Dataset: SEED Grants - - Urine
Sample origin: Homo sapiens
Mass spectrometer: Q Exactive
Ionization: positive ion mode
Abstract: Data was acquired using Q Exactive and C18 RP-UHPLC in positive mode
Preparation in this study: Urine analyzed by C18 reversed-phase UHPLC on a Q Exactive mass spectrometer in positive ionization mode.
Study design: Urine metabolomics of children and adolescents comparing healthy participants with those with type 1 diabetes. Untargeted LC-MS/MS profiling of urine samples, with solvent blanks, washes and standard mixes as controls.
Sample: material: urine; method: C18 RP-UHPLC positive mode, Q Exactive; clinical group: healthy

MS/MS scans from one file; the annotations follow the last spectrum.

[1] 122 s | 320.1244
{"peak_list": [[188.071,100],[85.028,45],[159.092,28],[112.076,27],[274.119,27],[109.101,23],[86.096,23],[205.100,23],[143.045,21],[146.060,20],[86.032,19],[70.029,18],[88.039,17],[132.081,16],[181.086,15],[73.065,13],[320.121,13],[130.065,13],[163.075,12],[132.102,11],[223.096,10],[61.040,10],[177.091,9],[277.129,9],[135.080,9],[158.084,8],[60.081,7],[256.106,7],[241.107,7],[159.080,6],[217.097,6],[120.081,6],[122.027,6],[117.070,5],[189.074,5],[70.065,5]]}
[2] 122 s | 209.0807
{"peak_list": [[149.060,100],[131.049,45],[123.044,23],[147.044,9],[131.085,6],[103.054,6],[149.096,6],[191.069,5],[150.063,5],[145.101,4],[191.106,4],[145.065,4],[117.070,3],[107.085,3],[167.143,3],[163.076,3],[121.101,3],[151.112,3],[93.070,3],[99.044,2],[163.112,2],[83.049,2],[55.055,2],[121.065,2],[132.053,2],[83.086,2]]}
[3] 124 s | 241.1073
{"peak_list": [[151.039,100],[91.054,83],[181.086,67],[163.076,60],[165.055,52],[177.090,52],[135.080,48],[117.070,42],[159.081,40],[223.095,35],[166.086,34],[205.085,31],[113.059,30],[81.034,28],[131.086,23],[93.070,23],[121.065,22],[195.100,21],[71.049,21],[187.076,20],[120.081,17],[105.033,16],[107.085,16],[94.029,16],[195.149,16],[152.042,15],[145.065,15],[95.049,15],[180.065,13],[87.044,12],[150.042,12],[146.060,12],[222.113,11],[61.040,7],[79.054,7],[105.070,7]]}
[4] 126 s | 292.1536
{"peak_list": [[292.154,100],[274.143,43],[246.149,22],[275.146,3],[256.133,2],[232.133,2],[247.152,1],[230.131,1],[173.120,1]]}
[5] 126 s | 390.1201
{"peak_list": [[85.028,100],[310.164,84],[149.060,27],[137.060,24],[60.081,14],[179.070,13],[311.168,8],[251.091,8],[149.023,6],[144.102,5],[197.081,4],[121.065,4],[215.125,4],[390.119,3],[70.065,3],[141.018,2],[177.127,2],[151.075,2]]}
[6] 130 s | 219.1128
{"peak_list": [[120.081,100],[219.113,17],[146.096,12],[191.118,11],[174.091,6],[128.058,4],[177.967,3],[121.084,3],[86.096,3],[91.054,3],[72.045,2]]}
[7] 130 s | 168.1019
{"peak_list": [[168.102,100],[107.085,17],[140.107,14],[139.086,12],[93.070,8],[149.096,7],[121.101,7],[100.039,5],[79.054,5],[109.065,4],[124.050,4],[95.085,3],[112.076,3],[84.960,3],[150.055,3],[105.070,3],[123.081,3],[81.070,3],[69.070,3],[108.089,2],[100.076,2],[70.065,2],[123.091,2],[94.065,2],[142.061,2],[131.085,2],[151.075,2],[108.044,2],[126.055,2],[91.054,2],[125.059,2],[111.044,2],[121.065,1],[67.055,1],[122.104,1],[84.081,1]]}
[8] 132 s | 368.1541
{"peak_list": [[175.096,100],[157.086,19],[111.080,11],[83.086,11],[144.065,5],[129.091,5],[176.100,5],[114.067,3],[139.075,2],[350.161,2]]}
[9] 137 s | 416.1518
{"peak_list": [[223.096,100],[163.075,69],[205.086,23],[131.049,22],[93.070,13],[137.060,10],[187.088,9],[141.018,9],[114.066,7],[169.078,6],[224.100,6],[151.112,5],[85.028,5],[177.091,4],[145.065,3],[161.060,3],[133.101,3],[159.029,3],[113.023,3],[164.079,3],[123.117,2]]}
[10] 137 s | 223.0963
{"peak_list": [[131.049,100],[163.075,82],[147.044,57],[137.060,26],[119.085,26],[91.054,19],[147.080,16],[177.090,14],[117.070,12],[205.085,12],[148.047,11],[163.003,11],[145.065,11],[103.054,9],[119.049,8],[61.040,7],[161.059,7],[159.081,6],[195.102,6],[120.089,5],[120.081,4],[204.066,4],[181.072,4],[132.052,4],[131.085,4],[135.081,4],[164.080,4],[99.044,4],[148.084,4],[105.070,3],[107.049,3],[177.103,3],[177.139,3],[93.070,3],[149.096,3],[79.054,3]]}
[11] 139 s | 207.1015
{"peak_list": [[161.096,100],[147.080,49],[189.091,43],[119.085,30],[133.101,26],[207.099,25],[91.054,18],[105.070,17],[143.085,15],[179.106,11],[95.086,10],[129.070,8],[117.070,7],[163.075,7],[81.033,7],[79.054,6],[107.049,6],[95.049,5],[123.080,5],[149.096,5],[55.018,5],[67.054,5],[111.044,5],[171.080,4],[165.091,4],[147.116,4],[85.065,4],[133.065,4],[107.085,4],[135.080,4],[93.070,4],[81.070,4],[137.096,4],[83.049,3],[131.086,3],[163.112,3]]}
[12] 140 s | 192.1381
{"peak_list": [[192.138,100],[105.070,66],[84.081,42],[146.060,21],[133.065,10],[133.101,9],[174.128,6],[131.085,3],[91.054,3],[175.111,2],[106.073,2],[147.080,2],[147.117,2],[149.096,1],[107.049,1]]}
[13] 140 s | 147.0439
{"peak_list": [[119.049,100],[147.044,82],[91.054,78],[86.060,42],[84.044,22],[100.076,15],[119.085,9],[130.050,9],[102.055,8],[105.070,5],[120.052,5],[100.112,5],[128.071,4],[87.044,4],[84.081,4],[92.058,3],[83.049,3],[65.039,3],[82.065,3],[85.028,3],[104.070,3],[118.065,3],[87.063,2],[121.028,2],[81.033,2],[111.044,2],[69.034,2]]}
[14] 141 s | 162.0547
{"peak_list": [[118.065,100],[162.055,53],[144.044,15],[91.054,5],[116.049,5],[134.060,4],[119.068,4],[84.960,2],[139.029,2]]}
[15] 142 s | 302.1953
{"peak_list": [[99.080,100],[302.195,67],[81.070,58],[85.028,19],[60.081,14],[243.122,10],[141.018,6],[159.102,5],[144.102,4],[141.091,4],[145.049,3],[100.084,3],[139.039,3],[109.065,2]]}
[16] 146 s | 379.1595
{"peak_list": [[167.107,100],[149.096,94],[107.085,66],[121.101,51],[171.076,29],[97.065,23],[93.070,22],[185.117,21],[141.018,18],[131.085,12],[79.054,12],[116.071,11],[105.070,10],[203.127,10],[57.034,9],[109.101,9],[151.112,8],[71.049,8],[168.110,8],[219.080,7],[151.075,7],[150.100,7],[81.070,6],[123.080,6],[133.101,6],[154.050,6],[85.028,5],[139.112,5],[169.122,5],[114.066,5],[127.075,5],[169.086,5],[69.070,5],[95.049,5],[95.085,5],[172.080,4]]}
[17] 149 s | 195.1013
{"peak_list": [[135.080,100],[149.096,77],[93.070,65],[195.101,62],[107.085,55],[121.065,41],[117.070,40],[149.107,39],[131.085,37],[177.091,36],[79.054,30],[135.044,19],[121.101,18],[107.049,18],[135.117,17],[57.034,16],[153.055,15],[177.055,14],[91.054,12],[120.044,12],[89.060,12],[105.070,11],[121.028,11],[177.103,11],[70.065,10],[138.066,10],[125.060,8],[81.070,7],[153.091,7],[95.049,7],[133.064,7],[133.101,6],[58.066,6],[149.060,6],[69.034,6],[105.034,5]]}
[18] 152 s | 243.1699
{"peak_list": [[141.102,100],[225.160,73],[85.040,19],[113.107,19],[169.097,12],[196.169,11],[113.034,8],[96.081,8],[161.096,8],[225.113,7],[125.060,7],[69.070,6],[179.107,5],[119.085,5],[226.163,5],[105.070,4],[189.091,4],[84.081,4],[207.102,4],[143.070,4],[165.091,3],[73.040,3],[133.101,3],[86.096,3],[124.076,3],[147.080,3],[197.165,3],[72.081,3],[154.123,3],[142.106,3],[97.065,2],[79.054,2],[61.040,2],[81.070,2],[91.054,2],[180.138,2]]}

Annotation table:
1 (320.1244): Ion C15H18N3O5+, likely [M+H]+ of C15H17N3O5; structure open. Class: Carboxylic acids and derivatives.
Possible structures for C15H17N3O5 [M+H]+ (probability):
0.44 aspartyltryptophan, NC(CC(=O)O)C(=O)NC(Cc1c[nH]c2ccccc12)C(=O)O
0.56 something else
Assigned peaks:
60.081: C3H10N+
70.029: C3H4NO+
70.065: C4H8N+
73.065: C4H9O+
85.028: C4H5O2+
86.096: C5H12N+
88.039: C3H6NO2+
109.101: C8H13+
112.076: C6H10NO+
117.070: C9H9+
120.081: C8H10N+
130.065: C9H8N+
132.081: C9H10N+
135.080: C9H11O+
143.045: C5H7N2O3+
146.060: C9H8NO+
159.080: C11H11O+
159.092: C10H11N2+
163.075: C10H11O2+
177.091: C11H13O2+
181.086: C10H13O3+
188.071: C11H10NO2+
217.097: C12H13N2O2+
223.096: C12H15O4+ (loss of C3H3N3O)
274.119: C14H16N3O3+ (loss of CH2O2)
320.121: C15H18N3O5+ precursor
2 (209.0807): The ion is C11H13O4+.
Assigned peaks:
103.054: C8H7+
123.044: C7H7O2+ (loss of C4H6O2)
131.049: C9H7O+ (loss of C2H6O3)
131.085: C10H11+ (loss of CH2O4)
147.044: C9H7O2+ (loss of C2H6O2)
149.060: C9H9O2+ (loss of C2H4O2)
191.069: C11H11O3+ (loss of H2O)
3 (241.1073): The ion is best explained as C12H17O5+.
Assigned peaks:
71.049: C4H7O+
79.054: C6H7+
81.034: C5H5O+
87.044: C4H7O2+
91.054: C7H7+
93.070: C7H9+
95.049: C6H7O+
105.033: C7H5O+
105.070: C8H9+
107.085: C8H11+
113.059: C6H9O2+
117.070: C9H9+
121.065: C8H9O+
131.086: C10H11+
135.080: C9H11O+
145.065: C10H9O+ (loss of C2H8O4)
151.039: C8H7O3+ (loss of C4H10O2)
159.081: C11H11O+ (loss of CH6O4)
163.076: C10H11O2+ (loss of C2H6O3)
165.055: C9H9O3+ (loss of C3H8O2)
177.090: C11H13O2+ (loss of CH2O2 + H2O)
181.086: C10H13O3+ (loss of C2H4O2)
187.076: C12H11O2+ (loss of 3 H2O)
205.085: C12H13O3+ (loss of 2 H2O)
223.095: C12H15O4+ (loss of H2O)
4 (292.1536): Ion C16H22NO4+, likely [M+H]+ of C16H21NO4; structure open.
Possible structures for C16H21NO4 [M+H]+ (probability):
0.21 O=C1CC2CC3C(=O)C4(O)N5CCCC13C4(C2)C(O)CC5
0.04 O=C1C=C2C(O)(CCCN3CCC4=CCC(O)CC423)CO1
0.75 something else
Assigned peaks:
232.133: C14H18NO2+ (loss of C2H4O2)
246.149: C15H20NO2+ (loss of CH2O2)
256.133: C16H18NO2+ (loss of 2 H2O)
274.143: C16H20NO3+ (loss of H2O)
292.154: C16H22NO4+ precursor
5 (390.1201): Ion C16H24NO8S+, likely [M+H]+ of C16H23NO8S; structure open.
Possible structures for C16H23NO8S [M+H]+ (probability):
0.16 C[N+](C)(C)CC(CC(=O)[O-])OC(=O)CCc1cccc(OS(=O)(=O)O)c1 (in silico)
0.84 something else
Assigned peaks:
60.081: C3H10N+
85.028: C4H5O2+
121.065: C8H9O+
137.060: C8H9O2+
144.102: C7H14NO2+
149.023: C8H5O3+
149.060: C9H9O2+
179.070: C10H11O3+
197.081: C10H13O4+
251.091: C13H15O5+
310.164: C16H24NO5+ (loss of SO3)
390.119: C16H24NO8S+ precursor
6 (219.1128): The ion is C12H15N2O2+. Class: Carboxylic acids and derivatives.
Possible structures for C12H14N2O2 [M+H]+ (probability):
0.46 Cyclo(L-Phe-Ala), CC1NC(=O)C(Cc2ccccc2)NC1=O
0.54 something else
Assigned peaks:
120.081: C8H10N+ (loss of C4H5NO2)
146.096: C10H12N+ (loss of C2H3NO2)
174.091: C11H12NO+ (loss of CH3NO)
191.118: C11H15N2O+ (loss of CO)
219.113: C12H15N2O2+ precursor
7 (168.1019): The ion is C9H14NO2+.
Possible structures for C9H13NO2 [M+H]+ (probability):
0.34 Ethinamate, C#CC1(OC(N)=O)CCCCC1
0.11 Azaspirodecanedione, O=C1CC2(CCCC2)CC(=O)N1
0.55 something else
Assigned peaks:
67.055: C5H7+
69.070: C5H9+ (loss of C4H5NO2)
70.065: C4H8N+ (loss of C5H6O2)
79.054: C6H7+ (loss of C3H7NO2)
81.070: C6H9+ (loss of C3H5NO2)
84.081: C5H10N+ (loss of C4H4O2)
91.054: C7H7+ (loss of C2H7NO2)
93.070: C7H9+ (loss of C2H5NO2)
94.065: C6H8N+ (loss of C3H6O2)
95.085: C7H11+ (loss of C2H3NO2)
100.039: C4H6NO2+ (loss of C5H8)
100.076: C5H10NO+ (loss of C4H4O)
105.070: C8H9+ (loss of CH5NO2)
107.085: C8H11+ (loss of CH3NO2)
108.044: C6H6NO+ (loss of C3H8O)
109.065: C7H9O+ (loss of C2H5NO)
111.044: C6H7O2+ (loss of C3H7N)
112.076: C6H10NO+ (loss of C3H4O)
121.065: C8H9O+ (loss of CH5NO)
123.081: C8H11O+ (loss of CH3NO)
125.059: C7H9O2+ (loss of C2H5N)
126.055: C6H8NO2+ (loss of C3H6)
140.107: C8H14NO+ (loss of CO)
151.075: C9H11O2+ (loss of NH3)
168.102: C9H14NO2+ precursor
8 (368.1541): Ion C14H26NO10+, likely [M+NH4]+ of C14H22O10; structure open.
Possible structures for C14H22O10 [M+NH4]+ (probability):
0.16 O=C(O)CCCCCCC(=O)OC1OC(C(=O)O)C(O)C(O)C1O (in silico)
0.84 something else
Assigned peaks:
83.086: C6H11+
111.080: C7H11O+
129.091: C7H13O2+
157.086: C8H13O3+
175.096: C8H15O4+
9 (416.1518): The ion is C16H27NNaO10+. Another ion of the same compound would help confirm this.
Assigned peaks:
85.028: C4H5O2+
93.070: C7H9+
131.049: C9H7O+
137.060: C8H9O2+
141.018: C6H5O4+
151.112: C10H15O+
163.075: C10H11O2+
177.091: C11H13O2+
205.086: C12H13O3+
223.096: C12H15O4+
10 (223.0963): The ion is C12H15O4+. Possibly an in-source product of 9.
Assigned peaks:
91.054: C7H7+
103.054: C8H7+
117.070: C9H9+
119.049: C8H7O+
119.085: C9H11+
131.049: C9H7O+ (loss of C3H8O3)
137.060: C8H9O2+ (loss of C4H6O2)
145.065: C10H9O+ (loss of C2H6O3)
147.044: C9H7O2+ (loss of C3H8O2)
147.080: C10H11O+ (loss of C2H4O3)
159.081: C11H11O+ (loss of CH2O2 + H2O)
161.059: C10H9O2+ (loss of C2H6O2)
163.075: C10H11O2+ (loss of C2H4O2)
195.102: C11H15O3+ (loss of CO)
11 (207.1015): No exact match. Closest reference: Terrecyclic Acid, C=C1C(=O)CC2C3CCC(C(=O)O)C12CC3(C)C ([M+H]+ 249.1485), shifted by -42.0470 (-C3H6). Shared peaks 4, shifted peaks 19. Ion C12H15O3+, neutral C12H14O3. The scaffold is a hypothesis.
Assigned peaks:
79.054: C6H7+
81.033: C5H5O+
91.054: C7H7+
93.070: C7H9+
95.086: C7H11+
105.070: C8H9+
107.085: C8H11+
111.044: C6H7O2+ (loss of C6H8O)
117.070: C9H9+ (loss of C3H6O3)
119.085: C9H11+ (loss of C3H4O3)
123.080: C8H11O+ (loss of C4H4O2)
129.070: C10H9+ (loss of C2H6O3)
131.086: C10H11+ (loss of C2H4O3)
133.065: C9H9O+ (loss of C3H6O2)
133.101: C10H13+ (loss of C2H2O3)
135.080: C9H11O+ (loss of C3H4O2)
143.085: C11H11+ (loss of CH2O2 + H2O)
147.080: C10H11O+ (loss of C2H4O2)
161.096: C11H13O+ (loss of CH2O2)
165.091: C10H13O2+ (loss of C2H2O)
171.080: C12H11O+ (loss of 2 H2O)
179.106: C11H15O2+ (loss of CO)
189.091: C12H13O2+ (loss of H2O)
207.099: C12H15O3+ precursor
12 (192.1381): The ion is C12H18NO+.
Assigned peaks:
84.081: C5H10N+
91.054: C7H7+
105.070: C8H9+ (loss of C4H9NO)
131.085: C10H11+ (loss of C2H7NO)
133.065: C9H9O+ (loss of C3H9N)
133.101: C10H13+ (loss of C2H5NO)
174.128: C12H16N+ (loss of H2O)
192.138: C12H18NO+ precursor
13 (147.0439): The ion is C9H7O2+. Possibly formed in the source.
Assigned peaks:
91.054: C7H7+ (loss of C2O2)
119.049: C8H7O+ (loss of CO)
147.044: C9H7O2+ precursor
14 (162.0547): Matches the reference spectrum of Indole-3-carboxylic acid. Formula C9H7NO2, ion [M+H]+, structure O=C(O)c1c[nH]c2ccccc12. Belongs to Organoheterocyclic compounds / Indoles and derivatives.
Assigned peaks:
91.054: C7H7+ (loss of C2HNO2)
116.049: C8H6N+ (loss of CH2O2)
118.065: C8H8N+ (loss of CO2)
134.060: C8H8NO+ (loss of CO)
144.044: C9H6NO+ (loss of H2O)
162.055: C9H8NO2+ precursor
15 (302.1953): Ion C15H28NO5+, likely [M+H]+ of C15H27NO5; structure open.
Possible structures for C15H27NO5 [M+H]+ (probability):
0.12 CC1CCCC(CC(=O)OC(CC(=O)[O-])C[N+](C)(C)C)O1 (in silico)
0.03 CCC1CCC(CC(=O)OC(CC(=O)[O-])C[N+](C)(C)C)O1 (in silico)
0.85 something else
Assigned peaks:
60.081: C3H10N+
81.070: C6H9+
85.028: C4H5O2+
99.080: C6H11O+
141.018: C6H5O4+
141.091: C8H13O2+
144.102: C7H14NO2+
159.102: C8H15O3+
243.122: C12H19O5+ (loss of C3H9N)
302.195: C15H28NO5+ precursor
16 (379.1595): Ion C16H27O10+, likely [M+H]+ of C16H26O10; structure open.
Assigned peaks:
57.034: C3H5O+
69.070: C5H9+
71.049: C4H7O+
79.054: C6H7+
81.070: C6H9+
85.028: C4H5O2+
93.070: C7H9+
95.049: C6H7O+
95.085: C7H11+
97.065: C6H9O+
105.070: C8H9+
107.085: C8H11+
109.101: C8H13+
121.101: C9H13+
123.080: C8H11O+
127.075: C7H11O2+
131.085: C10H11+
133.101: C10H13+
139.112: C9H15O+
141.018: C6H5O4+
149.096: C10H13O+
151.075: C9H11O2+
151.112: C10H15O+
167.107: C10H15O2+
169.086: C9H13O3+
169.122: C10H17O2+
185.117: C10H17O3+
203.127: C10H19O4+
17 (195.1013): The ion is C11H15O3+.
Assigned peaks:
57.034: C3H5O+
69.034: C4H5O+
79.054: C6H7+
81.070: C6H9+
91.054: C7H7+
93.070: C7H9+
95.049: C6H7O+
105.034: C7H5O+ (loss of C4H10O2)
105.070: C8H9+ (loss of C3H6O3)
107.049: C7H7O+ (loss of C4H8O2)
107.085: C8H11+ (loss of C3H4O3)
117.070: C9H9+ (loss of C2H6O3)
121.028: C7H5O2+ (loss of C4H10O)
121.065: C8H9O+ (loss of C3H6O2)
121.101: C9H13+ (loss of C2H2O3)
125.060: C7H9O2+ (loss of C4H6O)
131.085: C10H11+ (loss of CH2O2 + H2O)
133.064: C9H9O+ (loss of C2H6O2)
133.101: C10H13+ (loss of CH2O3)
135.044: C8H7O2+ (loss of C3H8O)
135.080: C9H11O+ (loss of C2H4O2)
149.060: C9H9O2+ (loss of C2H6O)
149.096: C10H13O+ (loss of CH2O2)
153.055: C8H9O3+ (loss of C3H6)
153.091: C9H13O2+ (loss of C2H2O)
177.091: C11H13O2+ (loss of H2O)
195.101: C11H15O3+ precursor
18 (243.1699): Ion C12H23N2O3+, likely [M+H]+ of C12H22N2O3; structure open.
Assigned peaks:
69.070: C5H9+
84.081: C5H10N+
85.040: C3H5N2O+
96.081: C6H10N+
105.070: C8H9+
113.034: C4H5N2O2+
113.107: C6H13N2+
119.085: C9H11+
125.060: C7H9O2+
141.102: C7H13N2O+
161.096: C11H13O+ (loss of CH10N2O2)
169.097: C8H13N2O2+ (loss of C4H10O)
179.107: C11H15O2+ (loss of CH8N2O)
225.160: C12H21N2O2+ (loss of H2O)
